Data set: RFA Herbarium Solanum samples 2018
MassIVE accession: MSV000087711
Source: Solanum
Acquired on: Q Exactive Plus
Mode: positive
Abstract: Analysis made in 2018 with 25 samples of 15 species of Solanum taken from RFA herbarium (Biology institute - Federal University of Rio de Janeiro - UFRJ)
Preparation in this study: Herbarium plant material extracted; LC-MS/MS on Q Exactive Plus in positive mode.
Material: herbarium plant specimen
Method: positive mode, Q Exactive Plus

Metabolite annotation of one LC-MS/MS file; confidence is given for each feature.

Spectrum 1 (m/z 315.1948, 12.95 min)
- 81.0703 | 2 C6H9+
- 93.0698 | 3 C7H9+
- 95.0856 | 5 C7H11+
- 107.0857 | 5 C8H11+
- 111.1168 | 1 C8H15+
- 121.0645 | 2 C8H9O+
- 121.1010 | 20 C9H13+
- 123.1164 | 2 C9H15+
- 139.1113 | 9 C9H15O+
- 149.0956 | 11 C10H13O+
- 167.1062 | 13 C10H15O2+
- 269.1893 | 1 C19H25O+ loss of CH2O2
- 287.2003 | 3 C19H27O2+ loss of CO
- 315.1944 | 100 precursor
Assignment: Composition C20H27O3+; not identified further.

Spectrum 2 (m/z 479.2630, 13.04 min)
- 54.9974 | 3
- 121.1012 | 4
- 145.0283 | 3
- 151.1119 | 4 C10H15O+
- 177.0541 | 100 C10H9O3+
- 195.0647 | 40 C10H11O4+
- 231.1741 | 4
- 249.1844 | 84 C16H25O2+
- 267.1949 | 33 C16H27O3+
- 285.2052 | 12 C16H29O4+
- 384.7685 | 3
- 442.9747 | 4
Assignment: Tentative composition C26H39O8+.

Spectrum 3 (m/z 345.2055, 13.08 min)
- 59.0497 | 2
- 68.0961 | 3
- 89.0599 | 2
- 171.0800 | 2
- 203.1062 | 82 C13H15O2+
- 215.1065 | 2
- 227.1426 | 8 C16H19O+
- 267.1739 | 2
- 285.1842 | 16 C19H25O2+ loss of C2H4O2
- 309.1848 | 2
- 327.1947 | 3
- 328.2033 | 6
- 345.2049 | 100 precursor
Assignment: Composition C21H29O4+; not identified further. Class: Prenol lipids.

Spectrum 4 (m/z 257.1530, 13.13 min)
- 187.1113 | 3
- 197.0953 | 5 C14H13O+ loss of C3H8O
- 197.1319 | 9 C15H17+ loss of C2H4O2
- 199.1113 | 100 C14H15O+ loss of C3H6O
- 239.1424 | 11 C17H19O+ loss of H2O
- 240.0960 | 39
- 257.1536 | 23 precursor
Assignment: Composition C17H21O2+; not identified further.

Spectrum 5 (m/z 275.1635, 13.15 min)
- 105.0699 | 2
- 119.0853 | 3
- 133.1008 | 5 C10H13+
- 147.1164 | 4
- 187.1109 | 4
- 197.0962 | 4
- 197.1321 | 11 C15H17+ loss of C2H6O3
- 199.1113 | 100 C14H15O+ loss of C3H8O2
- 239.1425 | 13 C17H19O+ loss of 2 H2O
- 257.1530 | 53 C17H21O2+ loss of H2O
- 275.1674 | 2
Assignment: Composition C17H23O3+; not identified further.

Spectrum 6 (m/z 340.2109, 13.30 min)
- 57.0704 | 10 C4H9+
- 67.9812 | 5
- 85.0650 | 23 C5H9O+
- 153.0908 | 3
- 195.1012 | 2
- 219.1371 | 4
- 221.1166 | 27 C13H17O3+
- 259.1685 | 12 C17H23O2+ loss of CH7NO3
- 277.1796 | 4 C17H25O3+ loss of CH5NO2
- 287.1633 | 30 C18H23O3+ loss of 2 H2O + NH3
- 305.1738 | 36 C18H25O4+ loss of H2O + NH3
- 322.2477 | 4
- 323.1843 | 100 C18H27O5+ loss of NH3
- 340.2111 | 2 precursor
Assignment: C18H30NO5+; most likely C18H26O5 as [M+NH4]+. No structure assigned.

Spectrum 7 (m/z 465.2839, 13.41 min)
- 69.0703 | 4 C5H9+
- 83.0856 | 4
- 95.0856 | 3
- 97.1015 | 6 C7H13+
- 111.1168 | 4 C8H15+
- 121.1008 | 3
- 135.1162 | 4
- 145.0280 | 4
- 177.0542 | 100 C10H9O3+
- 195.0647 | 32 C10H11O4+
- 217.1943 | 8 C16H25+
- 235.2050 | 12 C16H27O+
- 253.2153 | 20 C16H29O2+
- 271.2259 | 11 C16H31O3+
Assignment: C26H41O7+; most likely C26H40O7 as [M+H]+. No structure assigned.

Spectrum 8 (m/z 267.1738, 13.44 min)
- 155.0850 | 2
- 197.0960 | 2
- 197.1318 | 3 C15H17+ loss of C4H6O
- 207.1167 | 4 C16H15+ loss of C3H8O
- 224.1188 | 5
- 225.1268 | 62 C16H17O+ loss of C3H6
- 250.0803 | 20
- 252.1504 | 1
- 267.1738 | 100 precursor
Assignment: Composition C19H23O+; not identified further.

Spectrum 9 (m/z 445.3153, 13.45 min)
- 67.8944 | 16
- 69.0702 | 10 C5H9+
- 83.0857 | 28 C6H11+
- 111.0806 | 24 C7H11O+
- 135.1164 | 14 C10H15+
- 157.0857 | 20 C8H13O3+
- 175.0960 | 100 C8H15O4+
- 217.1949 | 10 C16H25+
- 235.2051 | 17 C16H27O+
- 253.2156 | 11 C16H29O2+
- 373.2731 | 25 C24H37O3+ loss of H8O4
- 391.2829 | 93 C24H39O4+ loss of 3 H2O
- 409.2940 | 95 C24H41O5+ loss of 2 H2O
- 427.3069 | 16
Assignment: C24H45O7+; most likely C24H44O7 as [M+H]+. No structure assigned. Class: Fatty Acyls.

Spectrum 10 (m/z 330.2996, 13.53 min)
- 74.0604 | 40 C3H8NO+
- 88.0758 | 2
- 95.0856 | 1
- 188.0785 | 1
- 294.2778 | 4
- 312.2887 | 11 C19H38NO2+ loss of H2O
- 330.2992 | 100 precursor
Assignment: Composition C19H40NO3+; not identified further.

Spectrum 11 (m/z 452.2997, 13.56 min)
- 69.0702 | 10 C5H9+
- 83.0856 | 10 C6H11+
- 95.0857 | 8 C7H11+
- 97.1013 | 17 C7H13+
- 111.1168 | 12 C8H15+
- 121.1013 | 6 C9H13+
- 147.0436 | 100 C9H7O2+
- 165.0551 | 14 C9H9O3+
- 165.1269 | 6 C11H17O+
- 217.1944 | 19 C16H25+
- 235.2051 | 32 C16H27O+
- 253.2156 | 56 C16H29O2+
- 271.2256 | 62 C16H31O3+
- 417.2626 | 11 C25H37O5+ loss of H2O + NH3
Assignment: Composition C25H42NO6+; not identified further.

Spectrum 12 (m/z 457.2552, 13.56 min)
- 75.8784 | 1
- 123.1166 | 1
- 187.0362 | 11 C9H8NaO3+
- 187.0952 | 1
- 214.0156 | 1
- 293.2076 | 18 C16H30NaO3+
- 421.0305 | 1
- 421.2936 | 2
- 457.2546 | 100 precursor
Assignment: C25H38NaO6+; most likely C25H38O6 as [M+Na]+. No structure assigned.
